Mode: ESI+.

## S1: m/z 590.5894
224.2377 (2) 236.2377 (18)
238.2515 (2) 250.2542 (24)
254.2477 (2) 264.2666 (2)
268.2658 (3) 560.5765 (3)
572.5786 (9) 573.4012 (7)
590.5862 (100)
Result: The ion is C39H76NO2+. Likely class: Sphingolipids. Confidence 0.99. Observed at 495 s.
Fragment ions: 224.2377: C15H30N+; 236.2377: C16H30N+; 238.2515: C16H32N+; 250.2542: C17H32N+; 254.2477: C16H32NO+; 264.2666: C18H34N+; 560.5765: C38H74NO+; 572.5786: C39H74NO+; 590.5862: C39H76NO2+ (precursor)

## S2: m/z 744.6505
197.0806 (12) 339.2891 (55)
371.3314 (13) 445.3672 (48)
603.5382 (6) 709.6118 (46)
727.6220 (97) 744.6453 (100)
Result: DG 18:1_26:4, C47H82O5, [M+NH4]+; diacylglycerol by its class-specific fragments. Observed at 530 s.
Fragment ions: 197.0806: C10H13O4+; 339.2891: C21H39O3+; 371.3314: C26H43O+; 445.3672: C29H49O3+; 603.5382: C39H71O4+; 709.6118: C47H81O4+; 727.6220: C47H83O5+; 744.6453: C47H86NO5+ (precursor)

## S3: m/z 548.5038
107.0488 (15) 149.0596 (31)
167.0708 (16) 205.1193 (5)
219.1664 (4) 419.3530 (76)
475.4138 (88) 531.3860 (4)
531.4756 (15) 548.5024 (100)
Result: The ion is C35H66NO3+. Likely class: Fatty Acyls. Confidence 1.00. Observed at 493 s.
Fragment ions: 107.0488: C7H7O+; 149.0596: C9H9O2+; 167.0708: C9H11O3+; 419.3530: C27H47O3+; 475.4138: C31H55O3+; 531.4756: C35H63O3+; 548.5024: C35H66NO3+ (precursor)

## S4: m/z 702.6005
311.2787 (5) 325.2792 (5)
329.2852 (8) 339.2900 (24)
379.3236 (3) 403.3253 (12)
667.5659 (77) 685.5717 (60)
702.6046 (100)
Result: Best ion formula, uncertain: C44H80NO5+. Observed at 499 s.
Fragment ions: 329.2852: C23H37O+; 339.2900: C21H39O3+; 667.5659: C44H75O4+; 685.5717: C44H77O5+; 702.6046: C44H80NO5+ (precursor)

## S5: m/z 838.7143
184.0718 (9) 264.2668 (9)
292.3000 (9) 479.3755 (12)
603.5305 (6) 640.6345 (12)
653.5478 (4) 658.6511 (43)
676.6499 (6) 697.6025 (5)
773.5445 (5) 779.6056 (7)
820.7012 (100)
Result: Ion C50H96NO8+, likely [M+H]+ of C50H95NO8; structure open. Likely class: Sphingolipids. Confidence 0.96. Observed at 504 s.
Fragment ions: 264.2668: C18H34N+; 292.3000: C20H38N+; 479.3755: C29H51O5+; 603.5305: C39H71O4+; 658.6511: C44H84NO2+; 820.7012: C50H94NO7+

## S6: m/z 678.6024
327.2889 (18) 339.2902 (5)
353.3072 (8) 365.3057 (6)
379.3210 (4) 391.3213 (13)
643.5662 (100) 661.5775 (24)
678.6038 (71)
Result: Ion C42H80NO5+, likely [M+NH4]+ of C42H76O5; structure open. Likely class: Glycerolipids. Confidence 0.99. Observed at 507 s.
Fragment ions: 327.2889: C20H39O3+; 339.2902: C21H39O3+; 365.3057: C23H41O3+; 379.3210: C24H43O3+; 391.3213: C25H43O3+; 643.5662: C42H75O4+; 661.5775: C42H77O5+; 678.6038: C42H80NO5+ (precursor)

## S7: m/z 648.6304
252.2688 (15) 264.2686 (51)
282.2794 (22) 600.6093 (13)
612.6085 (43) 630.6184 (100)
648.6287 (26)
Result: Lipid: Cer 18:1;O2/24:1 (C42H81NO3, [M+H]+). Observed at 509 s.
Fragment ions: 252.2688: C17H34N+; 264.2686: C18H34N+; 282.2794: C18H36NO+; 600.6093: C41H78NO+; 612.6085: C42H78NO+; 630.6184: C42H80NO2+; 648.6287: C42H82NO3+ (precursor)

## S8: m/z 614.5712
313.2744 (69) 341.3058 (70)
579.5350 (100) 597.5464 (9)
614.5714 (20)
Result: Fragments are those of a diacylglycerol. Mass fits DG 16:0_18:0, C37H72O5, as [M+NH4]+. Observed at 503 s.
Fragment ions: 313.2744: C19H37O3+; 341.3058: C21H41O3+; 579.5350: C37H71O4+; 597.5464: C37H73O5+; 614.5714: C37H76NO5+ (precursor)

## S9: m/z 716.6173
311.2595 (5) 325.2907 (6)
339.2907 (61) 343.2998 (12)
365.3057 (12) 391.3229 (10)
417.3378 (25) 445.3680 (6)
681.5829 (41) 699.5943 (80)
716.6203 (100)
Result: Lipid: DG 42:5 (C45H78O5, [M+NH4]+). Observed at 507 s.
Fragment ions: 311.2595: C19H35O3+; 325.2907: C24H37+; 339.2907: C21H39O3+; 343.2998: C24H39O+; 365.3057: C23H41O3+; 417.3378: C27H45O3+; 445.3680: C29H49O3+; 681.5829: C45H77O4+; 699.5943: C45H79O5+; 716.6203: C45H82NO5+ (precursor)

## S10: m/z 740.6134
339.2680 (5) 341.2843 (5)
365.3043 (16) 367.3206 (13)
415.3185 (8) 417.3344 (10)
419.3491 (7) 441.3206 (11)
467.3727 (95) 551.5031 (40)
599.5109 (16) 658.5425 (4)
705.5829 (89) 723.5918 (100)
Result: Best ion formula, uncertain: C47H82NO5+. Observed at 502 s.
Fragment ions: 339.2680: C24H35O+; 341.2843: C24H37O+; 365.3043: C23H41O3+; 367.3206: C23H43O3+; 415.3185: C27H43O3+; 417.3344: C27H45O3+; 419.3491: C27H47O3+; 441.3206: C28H43NO3+•; 467.3727: C28H51O5+; 551.5031: C35H67O4+; 658.5425: C41H72NO5+; 705.5829: C47H77O4+; 723.5918: C47H79O5+

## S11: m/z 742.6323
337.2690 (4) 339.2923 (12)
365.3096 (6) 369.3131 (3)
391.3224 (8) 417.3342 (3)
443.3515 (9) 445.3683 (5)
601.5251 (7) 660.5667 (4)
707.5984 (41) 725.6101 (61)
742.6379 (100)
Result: Best ion formula, uncertain: C47H84NO5+. Observed at 514 s.
Fragment ions: 339.2923: C24H37N+•; 365.3096: C26H39N+•; 369.3131: C26H41O+; 417.3342: C27H45O3+; 443.3515: C29H47O3+; 445.3683: C29H49O3+; 707.5984: C47H79O4+; 725.6101: C47H81O5+; 742.6379: C47H84NO5+ (precursor)

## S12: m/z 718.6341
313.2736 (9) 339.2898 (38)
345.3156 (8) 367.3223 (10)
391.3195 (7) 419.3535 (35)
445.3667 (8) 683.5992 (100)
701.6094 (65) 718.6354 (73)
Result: Lipid: DG 18:1_24:3 (C45H80O5, [M+NH4]+). Observed at 524 s.
Fragment ions: 313.2736: C19H37O3+; 339.2898: C21H39O3+; 345.3156: C24H41O+; 367.3223: C23H43O3+; 391.3195: C25H43O3+; 419.3535: C27H47O3+; 445.3667: C29H49O3+; 683.5992: C45H79O4+; 701.6094: C45H81O5+; 718.6354: C45H84NO5+ (precursor)

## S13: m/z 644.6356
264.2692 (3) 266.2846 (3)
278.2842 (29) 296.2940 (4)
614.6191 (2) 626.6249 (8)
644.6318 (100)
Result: The ion is C43H82NO2+. Likely class: Sphingolipids. Confidence 1.00. Observed at 518 s.
Fragment ions: 264.2692: C18H34N+; 266.2846: C18H36N+; 278.2842: C19H36N+; 296.2940: C19H38NO+; 614.6191: C42H80NO+; 626.6249: C43H80NO+; 644.6318: C43H82NO2+ (precursor)

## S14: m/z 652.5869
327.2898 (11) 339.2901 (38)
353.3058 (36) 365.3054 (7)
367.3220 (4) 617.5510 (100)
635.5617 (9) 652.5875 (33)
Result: Level 3: DG 18:1_19:1 | C40H74O5 | [M+NH4]+. Observed at 498 s.
Fragment ions: 327.2898: C20H39O3+; 339.2901: C21H39O3+; 353.3058: C22H41O3+; 365.3054: C23H41O3+; 367.3220: C23H43O3+; 617.5510: C40H73O4+; 635.5617: C40H75O5+; 652.5875: C40H78NO5+ (precursor)

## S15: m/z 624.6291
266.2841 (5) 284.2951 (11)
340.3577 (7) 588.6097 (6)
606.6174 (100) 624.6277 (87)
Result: Lipid Cer 40:0;O2 (C40H81NO3, [M+H]+), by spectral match. Class: ceramide. Observed at 516 s.
Fragment ions: 266.2841: C18H36N+; 284.2951: C18H38NO+; 340.3577: C22H46NO+; 588.6097: C40H78NO+; 606.6174: C40H80NO2+; 624.6277: C40H82NO3+ (precursor)

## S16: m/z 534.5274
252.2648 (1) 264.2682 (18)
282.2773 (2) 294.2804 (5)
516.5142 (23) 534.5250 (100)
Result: [M+H-H2O]+ of Cer 18:1;O2/17:0, C35H69NO3 (rule-based lipid annotation). Observed at 510 s.
Fragment ions: 264.2682: C18H34N+; 282.2773: C18H36NO+; 294.2804: C19H36NO+; 516.5142: C35H66NO+; 534.5250: C35H68NO2+ (precursor)

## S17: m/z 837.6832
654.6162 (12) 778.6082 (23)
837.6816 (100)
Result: Lipid SM 42:1;O2 (C47H95N2O6P, [M+Na]+); chains and positions are not fixed. Confidence 0.94. Observed at 492 s.
Fragment ions: 778.6082: C44H86NNaO6P+; 837.6816: C47H95N2NaO6P+ (precursor)

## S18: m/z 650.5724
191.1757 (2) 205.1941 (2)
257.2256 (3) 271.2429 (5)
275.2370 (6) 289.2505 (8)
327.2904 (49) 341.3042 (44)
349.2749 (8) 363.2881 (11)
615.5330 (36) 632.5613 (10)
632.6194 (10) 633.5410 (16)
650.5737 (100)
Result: The ion is C40H76NO5+. Likely class: Glycerolipids. Confidence 1.00. Observed at 493 s.
Fragment ions: 205.1941: C15H25+; 257.2256: C19H29+; 271.2429: C20H31+; 275.2370: C19H31O+; 289.2505: C20H33O+; 327.2904: C20H39O3+; 341.3042: C21H41O3+; 349.2749: C22H37O3+; 363.2881: C23H39O3+; 615.5330: C40H71O4+; 632.5613: C40H74NO4+; 633.5410: C40H73O5+; 650.5737: C40H76NO5+ (precursor)

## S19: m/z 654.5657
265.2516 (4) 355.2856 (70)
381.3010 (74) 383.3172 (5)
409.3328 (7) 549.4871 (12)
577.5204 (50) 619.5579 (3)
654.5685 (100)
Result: Ion C39H76NO6+, likely [M+NH4]+ of C39H72O6; structure open. Likely class: Glycerolipids. Confidence 0.99. Observed at 503 s.
Fragment ions: 265.2516: C18H33O+; 355.2856: C21H39O4+; 381.3010: C23H41O4+; 383.3172: C23H43O4+; 409.3328: C25H45O4+; 549.4871: C35H65O4+; 577.5204: C37H69O4+; 654.5685: C39H76NO6+ (precursor)

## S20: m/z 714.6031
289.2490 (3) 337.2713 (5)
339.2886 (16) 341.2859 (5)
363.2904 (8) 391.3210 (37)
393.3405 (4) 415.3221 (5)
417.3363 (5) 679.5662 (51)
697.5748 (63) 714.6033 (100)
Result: Fragments are those of a diacylglycerol. Mass fits DG 42:6, C45H76O5, as [M+NH4]+. Observed at 494 s.
Fragment ions: 337.2713: C21H37O3+; 339.2886: C21H39O3+; 341.2859: C24H37O+; 363.2904: C23H39O3+; 391.3210: C25H43O3+; 415.3221: C27H43O3+; 417.3363: C27H45O3+; 679.5662: C45H75O4+; 697.5748: C45H77O5+; 714.6033: C45H80NO5+ (precursor)

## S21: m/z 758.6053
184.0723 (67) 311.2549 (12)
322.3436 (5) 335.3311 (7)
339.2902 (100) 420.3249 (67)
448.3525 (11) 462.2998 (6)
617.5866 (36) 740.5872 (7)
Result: The ion is C43H85NO7P+. Likely class: Glycerophospholipids. Confidence 0.99. Observed at 491 s.
Fragment ions: 184.0723: C5H15NO4P+; 335.3311: C23H43O+; 339.2902: C21H39O3+; 420.3249: C22H47NO4P+; 448.3525: C24H51NO4P+; 462.2998: C23H45NO6P+; 617.5866: C41H77O3+

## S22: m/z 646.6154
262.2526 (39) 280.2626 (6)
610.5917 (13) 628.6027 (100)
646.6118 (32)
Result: Ion C42H80NO3+, likely [M+H]+ of C42H79NO3; structure open. Likely class: Sphingolipids. Confidence 0.99. Observed at 489 s.
Fragment ions: 262.2526: C18H32N+; 280.2626: C18H34NO+; 610.5917: C42H76NO+; 628.6027: C42H78NO2+; 646.6118: C42H80NO3+ (precursor)

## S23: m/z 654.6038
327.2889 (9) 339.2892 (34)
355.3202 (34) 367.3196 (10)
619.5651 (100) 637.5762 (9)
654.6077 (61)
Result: Fragments are those of a diacylglycerol. Mass fits DG 18:1_19:0, C40H76O5, as [M+NH4]+. Observed at 517 s.
Fragment ions: 327.2889: C20H39O3+; 339.2892: C21H39O3+; 355.3202: C22H43O3+; 367.3196: C23H43O3+; 619.5651: C40H75O4+; 637.5762: C40H77O5+; 654.6077: C40H80NO5+ (precursor)

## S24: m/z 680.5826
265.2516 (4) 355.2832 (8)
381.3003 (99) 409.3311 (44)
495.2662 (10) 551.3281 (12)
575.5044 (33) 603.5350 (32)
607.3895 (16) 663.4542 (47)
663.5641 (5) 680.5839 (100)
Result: Ion C41H78NO6+, likely [M+NH4]+ of C41H74O6; structure open. Likely class: Glycerolipids. Confidence 0.91. Observed at 511 s.
Fragment ions: 265.2516: C18H33O+; 355.2832: C21H39O4+; 381.3003: C23H41O4+; 409.3311: C25H45O4+; 575.5044: C37H67O4+; 603.5350: C39H71O4+; 680.5839: C41H78NO6+ (precursor)

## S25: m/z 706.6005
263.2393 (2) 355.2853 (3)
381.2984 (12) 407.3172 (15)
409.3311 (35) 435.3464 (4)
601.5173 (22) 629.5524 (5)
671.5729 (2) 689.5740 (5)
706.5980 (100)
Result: Best ion formula, uncertain: C43H80NO6+. Observed at 519 s.
Fragment ions: 355.2853: C21H39O4+; 381.2984: C23H41O4+; 407.3172: C25H43O4+; 409.3311: C25H45O4+; 435.3464: C27H47O4+; 601.5173: C39H69O4+; 629.5524: C41H73O4+; 689.5740: C43H77O6+; 706.5980: C43H80NO6+ (precursor)

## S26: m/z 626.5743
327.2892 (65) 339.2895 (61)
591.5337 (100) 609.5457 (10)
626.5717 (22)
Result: Lipid: DG 17:0_18:1 (C38H72O5, [M+NH4]+). Observed at 488 s.
Fragment ions: 327.2892: C20H39O3+; 339.2895: C21H39O3+; 591.5337: C38H71O4+; 609.5457: C38H73O5+; 626.5717: C38H76NO5+ (precursor)

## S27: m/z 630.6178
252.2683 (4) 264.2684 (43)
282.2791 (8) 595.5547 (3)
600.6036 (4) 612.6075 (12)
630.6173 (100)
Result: The ion is C42H80NO2+. Likely class: Sphingolipids. Confidence 1.00. Observed at 511 s.
Fragment ions: 252.2683: C17H34N+; 264.2684: C18H34N+; 282.2791: C18H36NO+; 600.6036: C41H78NO+; 612.6075: C42H78NO+

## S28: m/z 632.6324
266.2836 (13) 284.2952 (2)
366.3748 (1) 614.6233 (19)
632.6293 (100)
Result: The ion is C42H82NO2+. Confidence 1.00. Observed at 518 s.
Fragment ions: 266.2836: C18H36N+; 284.2952: C18H38NO+; 366.3748: C24H48NO+; 614.6233: C42H80NO+; 632.6293: C42H82NO2+ (precursor)

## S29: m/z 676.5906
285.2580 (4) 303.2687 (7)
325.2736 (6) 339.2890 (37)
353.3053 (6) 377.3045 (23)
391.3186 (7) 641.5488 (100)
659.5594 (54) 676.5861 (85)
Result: Fragments are those of a diacylglycerol. Mass fits DG 18:1_21:3, C42H74O5, as [M+NH4]+. Observed at 489 s.
Fragment ions: 285.2580: C21H33+; 303.2687: C21H35O+; 325.2736: C20H37O3+; 339.2890: C21H39O3+; 353.3053: C22H41O3+; 377.3045: C24H41O3+; 391.3186: C25H43O3+; 641.5488: C42H73O4+; 659.5594: C42H75O5+; 676.5861: C42H78NO5+ (precursor)

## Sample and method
Species: Homo sapiens
Treatment: BSA-oleate
Genotype: vector control
Medium: delipidated serum DMEM
Material: HuH-7_Lok liver cell line cells
Dose: 200 µM oleate for 24 h
Strain: HuH-7_Lok
Project: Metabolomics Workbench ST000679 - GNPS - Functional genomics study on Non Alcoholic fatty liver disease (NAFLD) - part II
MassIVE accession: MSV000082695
